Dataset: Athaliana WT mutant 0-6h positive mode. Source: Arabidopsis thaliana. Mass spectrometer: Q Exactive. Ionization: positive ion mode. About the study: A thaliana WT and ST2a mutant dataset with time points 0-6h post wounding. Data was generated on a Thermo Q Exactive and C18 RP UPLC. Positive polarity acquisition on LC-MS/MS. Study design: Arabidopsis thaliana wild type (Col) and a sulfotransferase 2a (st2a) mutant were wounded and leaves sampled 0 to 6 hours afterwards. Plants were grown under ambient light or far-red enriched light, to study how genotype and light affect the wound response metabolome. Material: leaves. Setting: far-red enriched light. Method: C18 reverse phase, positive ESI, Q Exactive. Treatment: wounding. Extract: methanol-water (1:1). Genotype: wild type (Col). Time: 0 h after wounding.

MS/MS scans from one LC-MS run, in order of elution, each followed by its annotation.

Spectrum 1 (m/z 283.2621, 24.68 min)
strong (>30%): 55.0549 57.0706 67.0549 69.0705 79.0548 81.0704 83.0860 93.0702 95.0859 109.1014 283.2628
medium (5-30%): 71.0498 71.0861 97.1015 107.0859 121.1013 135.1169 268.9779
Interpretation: Likely formula C18H34O2 ([M+H]+, ion C18H35O2+).
Fragment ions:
  55.0549 = C4H7+
  57.0706 = C4H9+
  67.0549 = C5H7+
  69.0705 = C5H9+
  71.0498 = C4H7O+
  71.0861 = C5H11+
  79.0548 = C6H7+
  81.0704 = C6H9+
  83.0860 = C6H11+
  93.0702 = C7H9+
  95.0859 = C7H11+
  97.1015 = C7H13+
  107.0859 = C8H11+
  109.1014 = C8H13+
  121.1013 = C9H13+
  135.1169 = C10H15+
  283.2628 = C18H35O2+ (precursor)

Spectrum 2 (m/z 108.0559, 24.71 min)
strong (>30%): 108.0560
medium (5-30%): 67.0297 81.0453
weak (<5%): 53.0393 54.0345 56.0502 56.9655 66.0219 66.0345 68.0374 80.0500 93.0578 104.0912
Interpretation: Ion formula C5H6N3+; adduct and structure open.
Fragment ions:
  54.0345 = C3H4N+ (loss of C2H2N2)
  67.0297 = C3H3N2+ (loss of C2H3N)
  81.0453 = C4H5N2+ (loss of HCN)
  108.0560 = C5H6N3+ (precursor)

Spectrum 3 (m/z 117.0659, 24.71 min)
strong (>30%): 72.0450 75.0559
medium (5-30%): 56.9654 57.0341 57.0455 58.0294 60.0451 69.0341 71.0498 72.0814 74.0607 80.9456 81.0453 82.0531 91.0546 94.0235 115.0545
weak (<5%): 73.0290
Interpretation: Likely formula C4H8N2O2 ([M+H]+, ion C4H9N2O2+).
Fragment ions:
  57.0341 = C3H5O+ (loss of CH4N2O)
  57.0455 = C2H5N2+ (loss of C2H4O2)
  58.0294 = C2H4NO+ (loss of C2H5NO)
  60.0451 = C2H6NO+ (loss of C2H3NO)
  72.0450 = C3H6NO+ (loss of CH3NO)
  73.0290 = C3H5O2+ (loss of CH4N2)
  74.0607 = C3H8NO+ (loss of HNCO)
  75.0559 = C2H7N2O+ (loss of C2H2O)
  81.0453 = C4H5N2+ (loss of 2 H2O)
Ranked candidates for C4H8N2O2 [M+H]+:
  CC(=O)NNC(C)=O 0.22
  N-Acetylglycinamide, CC(=O)NCC(N)=O 0.11
  N-(formamidomethyl)acetamide, CC(=O)NCNC=O 0.05
  something else 0.62

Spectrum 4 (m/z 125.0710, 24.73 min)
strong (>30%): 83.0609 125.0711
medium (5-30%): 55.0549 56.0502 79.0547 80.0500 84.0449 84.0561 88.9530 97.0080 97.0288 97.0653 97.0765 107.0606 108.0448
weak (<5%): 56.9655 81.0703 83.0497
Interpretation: Ion formula C6H9N2O+; adduct and structure open.
Fragment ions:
  55.0549 = C4H7+ (loss of C2H2N2O)
  56.0502 = C3H6N+ (loss of C3H3NO)
  80.0500 = C5H6N+ (loss of CH3NO)
  83.0497 = C5H7O+ (loss of CH2N2)
  83.0609 = C4H7N2+ (loss of C2H2O)
  84.0449 = C4H6NO+ (loss of C2H3N)
  97.0765 = C5H9N2+ (loss of CO)
  107.0606 = C6H7N2+ (loss of H2O)
  108.0448 = C6H6NO+ (loss of NH3)
  125.0711 = C6H9N2O+ (precursor)

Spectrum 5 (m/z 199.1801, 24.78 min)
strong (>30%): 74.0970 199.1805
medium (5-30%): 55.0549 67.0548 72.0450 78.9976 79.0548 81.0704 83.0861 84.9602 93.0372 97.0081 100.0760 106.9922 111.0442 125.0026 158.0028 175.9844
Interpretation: Likely formula C11H22N2O ([M+H]+, ion C11H23N2O+).
Fragment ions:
  55.0549 = C4H7+
  67.0548 = C5H7+
  72.0450 = C3H6NO+
  74.0970 = C4H12N+
  79.0548 = C6H7+
  81.0704 = C6H9+
  83.0861 = C6H11+
  100.0760 = C5H10NO+ (loss of C6H13N)
  199.1805 = C11H23N2O+ (precursor)
Ranked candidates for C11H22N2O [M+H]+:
  3-cyclohexyl-1,1-diethylurea, CCN(CC)C(=O)NC1CCCCC1 0.38
  1-butyl-3-cyclohexylurea, CCCCNC(=O)NC1CCCCC1 0.04
  1-cyclohexyl-3-(2-methylpropyl)urea, CC(C)CNC(=O)NC1CCCCC1 0.03
  something else 0.55
